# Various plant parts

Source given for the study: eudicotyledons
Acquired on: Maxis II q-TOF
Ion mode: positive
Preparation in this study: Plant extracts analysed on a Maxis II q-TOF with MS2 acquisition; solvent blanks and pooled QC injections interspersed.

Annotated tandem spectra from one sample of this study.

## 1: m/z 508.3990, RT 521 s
492.3781 ... 18%, 491.3707 ... 100% [C30H51O5+ loss of NH3], 473.3610 ... 23% [C30H49O4+ loss of H2O + NH3], 455.3515 ... 15% [C30H47O3+ loss of 2 H2O + NH3], 215.1770 ... 13%, 189.1625 ... 13%, 175.1473 ... 14%, 161.1320 ... 13%, 159.1180 ... 19%, 149.1313 ... 15%,
147.1165 ... 18%, 135.1164 ... 25%, 133.1002 ... 24%, 121.1006 ... 18%, 109.1009 ... 25% [C8H13+], 107.0855 ... 19% [C8H11+], 95.0859 ... 15% [C7H11+], 93.0704 ... 20% [C7H9+]
ID: The ion is C30H54NO5+.

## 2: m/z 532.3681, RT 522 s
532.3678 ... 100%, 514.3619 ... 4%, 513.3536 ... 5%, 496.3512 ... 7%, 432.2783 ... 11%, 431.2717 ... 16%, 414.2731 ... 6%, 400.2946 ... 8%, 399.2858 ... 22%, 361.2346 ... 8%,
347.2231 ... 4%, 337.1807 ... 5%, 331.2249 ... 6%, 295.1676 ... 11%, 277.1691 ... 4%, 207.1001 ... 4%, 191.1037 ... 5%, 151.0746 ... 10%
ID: No confident match or formula.

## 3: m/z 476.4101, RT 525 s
460.3869 ... 21%, 459.3839 ... 100% [C30H51O3+ loss of NH3], 442.3772 ... 7%, 441.3734 ... 32% [C30H49O2+ loss of H2O + NH3], 424.3655 ... 8%, 423.3624 ... 34% [C30H47O+ loss of 2 H2O + NH3], 405.3517 ... 4% [C30H45+ loss of H9NO3], 251.1996 ... 8% [C16H27O2+], 203.1808 ... 3%, 201.1630 ... 4% [C15H21+]
ID: The ion is C30H54NO3+.

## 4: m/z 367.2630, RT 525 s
349.2515 ... 66% [C25H33O+ loss of H2O], 227.1433 ... 47% [C16H19O+], 209.1331 ... 57% [C16H17+], 187.1478 ... 43% [C14H19+], 183.1162 ... 43% [C14H15+], 175.1486 ... 53%, 173.1333 ... 53% [C13H17+], 161.0959 ... 100% [C11H13O+], 159.1166 ... 61%, 157.1006 ... 59% [C12H13+],
145.1013 ... 87% [C11H13+], 135.1166 ... 42%, 133.1007 ... 64%, 131.0855 ... 56% [C10H11+], 121.1021 ... 64%, 119.0849 ... 67% [C9H11+], 109.1007 ... 53% [C8H13+], 107.0857 ... 49% [C8H11+]
ID: The ion is C25H35O2+.
Chance of each structure: CC(C=O)=CC=CC=C(C)C=CC=C(C)C=CC1C(C)=CC(O)CC1(C)C as [M+H]+ (0.19); CC(C=O)=CC=CC=C(C)C=CC=C(C)C=CC1(O)C(C)(C)CCCC1(C)O as [M+H-H2O]+ (0.08); other (0.73)

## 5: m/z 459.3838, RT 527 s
459.3840 ... 100% [C30H51O3+ precursor], 442.3754 ... 15%, 441.3732 ... 66% [C30H49O2+ loss of H2O], 424.3651 ... 24%, 423.3624 ... 90% [C30H47O+ loss of 2 H2O], 405.3524 ... 10% [C30H45+ loss of 3 H2O], 297.1717 ... 6%, 296.1749 ... 7%, 295.1733 ... 8%, 283.2426 ... 7% [C21H31+],
279.2304 ... 6%, 251.2004 ... 25% [C16H27O2+], 233.1901 ... 6% [C16H25O+], 227.1789 ... 6% [C17H23+], 203.1785 ... 10%, 201.1645 ... 13% [C15H21+], 187.1479 ... 6% [C14H19+], 149.1327 ... 7%
ID: The ion is C30H51O3+.

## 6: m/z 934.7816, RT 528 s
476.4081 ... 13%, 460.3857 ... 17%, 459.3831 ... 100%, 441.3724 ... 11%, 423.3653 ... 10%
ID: Unknown.

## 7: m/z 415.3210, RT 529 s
415.3201 ... 89% [C27H43O3+ precursor], 399.3247 ... 100%, 397.3091 ... 42% [C27H41O2+ loss of H2O], 381.3170 ... 12%, 379.3004 ... 14% [C27H39O+ loss of 2 H2O], 203.1797 ... 17%, 175.1491 ... 13%, 161.1303 ... 16%, 159.1174 ... 15%, 149.1321 ... 13%,
147.1168 ... 23%, 137.1328 ... 11%, 121.1013 ... 14%, 119.0864 ... 12% [C9H11+], 111.0809 ... 11%, 109.1013 ... 29% [C8H13+], 107.0835 ... 11%, 95.0849 ... 13% [C7H11+]
ID: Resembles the [M+H]+ spectrum of 3-hydroxy-5-cholestenoic acid (CC(CCCC(C)C1CCC2C3CC=C4CC(O)CCC4(C)C3CCC12C)C(=O)O, m/z 417.3363); the precursor differs by -H2. That gives C27H42O3 ([M+H]+). The formula is firmer than the structure.

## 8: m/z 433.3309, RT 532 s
433.3319 ... 72% [C27H45O4+ precursor], 415.3210 ... 100% [C27H43O3+ loss of H2O], 398.3140 ... 30%, 397.3101 ... 82% [C27H41O2+ loss of 2 H2O], 385.3082 ... 31% [C26H41O2+ loss of CH4O2], 217.1963 ... 30%, 163.1508 ... 30%, 161.1322 ... 39%, 159.1164 ... 42%, 151.0748 ... 38% [C9H11O2+],
149.1322 ... 50%, 149.0953 ... 30% [C10H13O+], 147.1163 ... 37%, 133.1012 ... 31%, 121.1012 ... 38%, 119.0837 ... 40%, 95.0844 ... 55%, 93.0714 ... 32%
ID: The ion is C27H45O4+. Class: Steroids and steroid derivatives.
Chance of each structure for C27H44O4 [M+H]+: Calcitetrol, C=C1C(=CC=C2CCCC3(C)C2CCC3C(C)CCC(O)C(C)(C)O)CC(O)CC1O (0.17); 1alpha,23S,25-trihydroxycholecalciferol, C=C1C(=CC=C2CCCC3(C)C2CCC3C(C)CC(O)CC(C)(C)O)CC(O)CC1O (0.06); other (0.77)

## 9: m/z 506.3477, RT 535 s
471.3097 ... 10% [C29H43O5+ loss of H2O + NH3], 455.3154 ... 28%, 438.3092 ... 12%, 437.3051 ... 64%, 237.1123 ... 10% [C13H17O4+], 221.1168 ... 12% [C13H17O3+], 204.1824 ... 10%, 203.1796 ... 100%, 161.1329 ... 22%, 149.1322 ... 9%,
147.1168 ... 18%, 139.0764 ... 10%, 135.1173 ... 18%, 123.1167 ... 10%, 121.1010 ... 11%, 109.1010 ... 17% [C8H13+], 95.0854 ... 9% [C7H11+], 81.0697 ... 11% [C6H9+]
ID: Ion C29H48NO6+, likely [M+NH4]+ of C29H44O6; structure open.

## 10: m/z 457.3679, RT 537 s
457.3682 ... 100% [C30H49O3+ precursor], 440.3609 ... 12%, 439.3573 ... 46% [C30H47O2+ loss of H2O], 422.3497 ... 13%, 421.3468 ... 57% [C30H45O+ loss of 2 H2O], 403.3347 ... 8% [C30H43+ loss of 3 H2O], 259.2049 ... 8% [C18H27O+], 231.1742 ... 12% [C16H23O+], 209.1541 ... 10% [C13H21O2+], 207.1738 ... 10% [C14H23O+],
203.1784 ... 8%, 203.1436 ... 10% [C14H19O+], 191.1806 ... 8%, 189.1628 ... 8% [C14H21+], 141.0913 ... 8% [C8H13O2+], 135.1178 ... 9%, 133.1016 ... 7%, 125.0971 ... 9%
ID: The ion is C30H49O3+.

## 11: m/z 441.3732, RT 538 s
441.3744 ... 100% [C30H49O2+ precursor], 424.3624 ... 13%, 423.3624 ... 81% [C30H47O+ loss of H2O], 233.1890 ... 9% [C16H25O+], 203.1807 ... 17%, 191.1780 ... 31%, 189.1656 ... 9%, 187.1490 ... 9% [C14H19+], 175.1476 ... 10%, 165.0919 ... 11% [C10H13O2+],
149.1311 ... 9%, 147.1172 ... 10%, 135.1152 ... 16%, 123.1174 ... 11%, 121.1016 ... 10%, 109.1006 ... 13% [C8H13+], 107.0849 ... 12% [C8H11+], 95.0859 ... 11% [C7H11+]
ID: Ion C30H49O2+, likely [M+H]+ of C30H48O2; structure open.

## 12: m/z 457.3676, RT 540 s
457.3682 ... 100% [C30H49O3+ precursor], 440.3594 ... 11%, 439.3574 ... 52% [C30H47O2+ loss of H2O], 422.3513 ... 18%, 421.3472 ... 64% [C30H45O+ loss of 2 H2O], 403.3363 ... 10% [C30H43+ loss of 3 H2O], 259.2047 ... 9% [C18H27O+], 231.1738 ... 11% [C16H23O+], 209.1544 ... 14% [C13H21O2+], 207.1752 ... 17% [C14H23O+],
203.1790 ... 8%, 203.1441 ... 11%, 191.1792 ... 10% [C14H23+], 189.1653 ... 7%, 163.1479 ... 9%, 141.0907 ... 8% [C8H13O2+], 135.1162 ... 8%, 125.0962 ... 8% [C8H13O+]
ID: The ion is C30H49O3+.

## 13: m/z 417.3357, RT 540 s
417.3374 ... 100% [C27H45O3+ precursor], 399.3262 ... 13% [C27H43O2+ loss of H2O], 384.3311 ... 12%, 383.3300 ... 31%, 301.2517 ... 24% [C21H33O+], 203.1793 ... 15%, 179.1425 ... 15% [C12H19O+], 169.1235 ... 10%, 165.1265 ... 26% [C11H17O+], 161.1346 ... 14%,
149.1329 ... 13%, 147.1183 ... 11%, 121.1008 ... 12%, 119.0853 ... 10% [C9H11+], 111.0802 ... 28% [C7H11O+], 109.1015 ... 19% [C8H13+], 107.0878 ... 14%, 85.0644 ... 41% [C5H9O+]
ID: The ion is C27H45O3+.

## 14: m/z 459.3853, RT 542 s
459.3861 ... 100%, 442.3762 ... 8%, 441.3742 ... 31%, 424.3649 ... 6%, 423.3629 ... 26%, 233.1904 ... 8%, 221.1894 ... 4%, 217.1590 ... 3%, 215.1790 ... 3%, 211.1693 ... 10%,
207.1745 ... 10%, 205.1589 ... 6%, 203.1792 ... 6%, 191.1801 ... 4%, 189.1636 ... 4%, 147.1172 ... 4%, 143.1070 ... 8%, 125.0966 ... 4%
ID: No confident match or formula.

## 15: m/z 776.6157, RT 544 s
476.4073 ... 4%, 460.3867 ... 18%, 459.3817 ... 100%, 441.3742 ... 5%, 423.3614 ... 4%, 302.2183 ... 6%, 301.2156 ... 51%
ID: Unassigned.

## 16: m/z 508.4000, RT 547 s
439.3554 ... 48%, 423.3615 ... 54%, 175.1477 ... 76%, 173.1324 ... 42% [C13H17+], 161.1327 ... 72%, 159.1175 ... 63%, 149.1322 ... 53%, 147.1171 ... 80%, 145.1018 ... 43% [C11H13+], 135.1170 ... 100%,
133.1017 ... 56%, 121.1014 ... 71%, 119.0851 ... 48% [C9H11+], 109.1008 ... 80% [C8H13+], 107.0855 ... 54% [C8H11+], 105.0709 ... 44%, 95.0857 ... 49% [C7H11+], 93.0698 ... 62% [C7H9+]
ID: Ion C30H54NO5+, likely [M+NH4]+ of C30H50O5; structure open.

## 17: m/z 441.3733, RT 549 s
441.3727 ... 100% [C30H49O2+ precursor], 423.3604 ... 8% [C30H47O+ loss of H2O], 345.3144 ... 15% [C24H41O+ loss of C6H8O], 328.3070 ... 5%, 327.3045 ... 30% [C24H39+], 217.1944 ... 7% [C16H25+], 207.1748 ... 9% [C14H23O+], 203.1795 ... 9%, 191.1792 ... 32% [C14H23+], 189.1633 ... 10% [C14H21+],
163.1480 ... 8%, 161.1327 ... 7%, 137.1322 ... 14% [C10H17+], 135.1170 ... 10%, 123.1165 ... 10%, 109.1013 ... 8% [C8H13+], 97.0651 ... 10% [C6H9O+], 95.0853 ... 6% [C7H11+]
ID: The ion is C30H49O2+.

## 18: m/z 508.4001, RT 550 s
439.3569 ... 59%, 423.3601 ... 56%, 275.2365 ... 58% [C19H31O+], 203.1804 ... 41%, 175.1479 ... 80%, 173.1318 ... 52% [C13H17+], 161.1319 ... 65%, 159.1177 ... 53%, 149.1316 ... 47%, 147.1163 ... 70%,
135.1172 ... 100%, 133.1006 ... 50%, 121.1006 ... 49%, 119.0863 ... 44% [C9H11+], 109.1009 ... 76% [C8H13+], 107.0862 ... 48% [C8H11+], 95.0854 ... 57% [C7H11+], 93.0696 ... 49% [C7H9+]
ID: Ion C30H54NO5+, likely [M+NH4]+ of C30H50O5; structure open.

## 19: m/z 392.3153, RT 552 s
392.3196 ... 7% [C24H42NO3+ precursor], 358.2783 ... 19%, 357.2779 ... 89% [C24H37O2+ loss of H2O + NH3], 315.2655 ... 40%, 298.2621 ... 14%, 297.2567 ... 100% [C22H33+ loss of C2H9NO3], 241.1915 ... 6%, 201.1608 ... 5%, 191.1801 ... 5% [C14H23+], 191.1420 ... 6% [C13H19O+],
189.1621 ... 7%, 187.1432 ... 8%, 175.1482 ... 18%, 173.1300 ... 6%, 163.1483 ... 6%, 161.1333 ... 8%, 151.1469 ... 8%, 145.1037 ... 7%
ID: The ion is C24H42NO3+.

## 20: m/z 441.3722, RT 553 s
441.3712 ... 100% [C30H49O2+ precursor], 423.3593 ... 10%, 345.3149 ... 11% [C24H41O+ loss of C6H8O], 327.3032 ... 26% [C24H39+], 217.1939 ... 7%, 207.1733 ... 9% [C14H23O+], 203.1788 ... 8%, 191.1793 ... 29% [C14H23+], 189.1648 ... 10%, 163.1479 ... 5%,
161.1308 ... 6%, 149.1340 ... 5%, 147.1187 ... 5%, 137.1315 ... 11% [C10H17+], 135.1180 ... 8%, 109.1013 ... 9% [C8H13+], 97.0646 ... 7% [C6H9O+], 95.0850 ... 8% [C7H11+]
ID: The ion is C30H49O2+.

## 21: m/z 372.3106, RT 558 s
338.2772 ... 6%, 337.2727 ... 38% [C21H37O3+ loss of H2O + NH3], 264.2397 ... 15%, 263.2365 ... 100% [C18H31O+], 246.2297 ... 7%, 245.2263 ... 58% [C18H29+], 183.1000 ... 22%, 175.1472 ... 7%, 165.1633 ... 10% [C12H21+], 163.1467 ... 8%,
161.1307 ... 8%, 149.1328 ... 9%, 137.1330 ... 7% [C10H17+], 133.1010 ... 7%, 123.1155 ... 8%, 109.1019 ... 11% [C8H13+], 95.0847 ... 10% [C7H11+], 81.0700 ... 10% [C6H9+]
ID: [M+NH4]+ of MG 18:2, C21H38O4.

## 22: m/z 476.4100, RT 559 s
476.4087 ... 50% [C30H54NO3+ precursor], 460.3833 ... 5%, 459.3819 ... 25% [C30H51O3+ loss of NH3], 442.3750 ... 14%, 441.3710 ... 65% [C30H49O2+ loss of H2O + NH3], 424.3647 ... 21%, 423.3613 ... 100% [C30H47O+ loss of 2 H2O + NH3], 405.3534 ... 6%, 233.1884 ... 23%, 219.1740 ... 12% [C15H23O+],
217.1947 ... 9% [C16H25+], 215.1801 ... 8% [C16H23+], 203.1800 ... 9%, 191.1791 ... 57% [C14H23+], 135.1165 ... 5%, 121.1014 ... 6%, 109.1008 ... 8% [C8H13+], 95.0856 ... 5% [C7H11+]
ID: The ion is C30H54NO3+.

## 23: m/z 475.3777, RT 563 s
475.3801 ... 54% [C30H51O4+ precursor], 459.3852 ... 57%, 458.3694 ... 65%, 457.3676 ... 100% [C30H49O3+ loss of H2O], 441.3737 ... 96%, 439.3575 ... 63% [C30H47O2+ loss of 2 H2O], 423.3610 ... 57%, 215.1776 ... 31%, 201.1637 ... 40% [C15H21+], 177.1639 ... 47% [C13H21+],
175.1491 ... 42%, 163.1484 ... 34%, 149.1326 ... 31%, 147.1178 ... 28%, 135.1171 ... 53%, 133.1020 ... 31%, 109.1002 ... 64% [C8H13+], 95.0846 ... 31% [C7H11+]
ID: The ion is C30H51O4+.

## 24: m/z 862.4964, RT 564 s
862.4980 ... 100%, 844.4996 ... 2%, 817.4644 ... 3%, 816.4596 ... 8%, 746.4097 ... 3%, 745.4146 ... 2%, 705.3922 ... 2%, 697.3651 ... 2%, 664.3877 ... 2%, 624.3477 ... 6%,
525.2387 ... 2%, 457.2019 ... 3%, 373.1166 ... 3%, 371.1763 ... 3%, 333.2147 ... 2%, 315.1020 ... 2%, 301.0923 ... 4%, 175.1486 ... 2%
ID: Not annotated.

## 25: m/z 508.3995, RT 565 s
473.3618 ... 99% [C30H49O4+ loss of H2O + NH3], 275.2359 ... 84% [C19H31O+], 181.1208 ... 59%, 175.1474 ... 53%, 173.1322 ... 51% [C13H17+], 161.1334 ... 70%, 159.1165 ... 67%, 149.1324 ... 53%, 147.1164 ... 68%, 145.1013 ... 51% [C11H13+],
135.1167 ... 76%, 133.1018 ... 76%, 121.1009 ... 100%, 119.0852 ... 59% [C9H11+], 109.1010 ... 94% [C8H13+], 107.0851 ... 76% [C8H11+], 95.0861 ... 68% [C7H11+], 93.0697 ... 52% [C7H9+]
ID: The ion is C30H54NO5+.

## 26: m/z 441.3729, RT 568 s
441.3725 ... 100% [C30H49O2+ precursor], 424.3660 ... 5%, 423.3604 ... 29% [C30H47O+ loss of H2O], 301.2493 ... 5%, 217.1948 ... 4% [C16H25+], 207.1737 ... 8% [C14H23O+], 203.1806 ... 4%, 201.1647 ... 8% [C15H21+], 191.1800 ... 5% [C14H23+], 189.1637 ... 4% [C14H21+],
177.1602 ... 4%, 165.1234 ... 3%, 163.1492 ... 5%, 161.1344 ... 4%, 149.1348 ... 3%, 147.1163 ... 4%, 135.1164 ... 8%, 109.1013 ... 6% [C8H13+]
ID: The ion is C30H49O2+. Class: Prenol lipids.
Chance of each structure for C30H52O4 [M+H-2H2O]+: Protopanaxatriol, CC(C)=CCCC(C)(O)C1CCC2(C)C1C(O)CC1C3(C)CCC(O)C(C)(C)C3C(O)CC12C (0.30); other (0.70)

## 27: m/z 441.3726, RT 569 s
441.3719 ... 100% [C30H49O2+ precursor], 424.3650 ... 7%, 423.3611 ... 21% [C30H47O+ loss of H2O], 301.2487 ... 6%, 289.2509 ... 3%, 217.1917 ... 3%, 203.1792 ... 5%, 191.1771 ... 3%, 189.1617 ... 5%, 165.1280 ... 3% [C11H17O+],
165.0903 ... 2% [C10H13O2+], 147.1160 ... 3%, 135.1180 ... 6%, 133.1009 ... 4%, 123.1164 ... 3%, 121.1014 ... 5%, 109.1021 ... 3% [C8H13+], 95.0859 ... 3% [C7H11+]
ID: The ion is C30H49O2+.

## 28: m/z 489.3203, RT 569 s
471.3086 ... 65% [C29H43O5+ loss of H2O], 454.3040 ... 21%, 453.2986 ... 53% [C29H41O4+ loss of 2 H2O], 435.2899 ... 57% [C29H39O3+ loss of 3 H2O], 429.3360 ... 100%, 367.2294 ... 28%, 219.1739 ... 40% [C15H23O+], 201.1629 ... 72% [C15H21+], 195.1720 ... 41%, 191.1801 ... 21% [C14H23+],
187.1487 ... 37% [C14H19+], 177.1649 ... 77%, 165.0922 ... 31%, 149.1329 ... 34%, 147.1147 ... 33%, 139.0740 ... 28%, 133.1011 ... 45%, 95.0839 ... 31%
ID: The ion is C29H45O6+.

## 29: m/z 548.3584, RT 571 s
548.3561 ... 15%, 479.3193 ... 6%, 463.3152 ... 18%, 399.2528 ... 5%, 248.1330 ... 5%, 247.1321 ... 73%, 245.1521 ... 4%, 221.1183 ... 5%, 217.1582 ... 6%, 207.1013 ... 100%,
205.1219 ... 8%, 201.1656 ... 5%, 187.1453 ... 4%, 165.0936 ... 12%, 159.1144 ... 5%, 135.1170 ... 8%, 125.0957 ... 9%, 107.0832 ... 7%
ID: Unassigned.
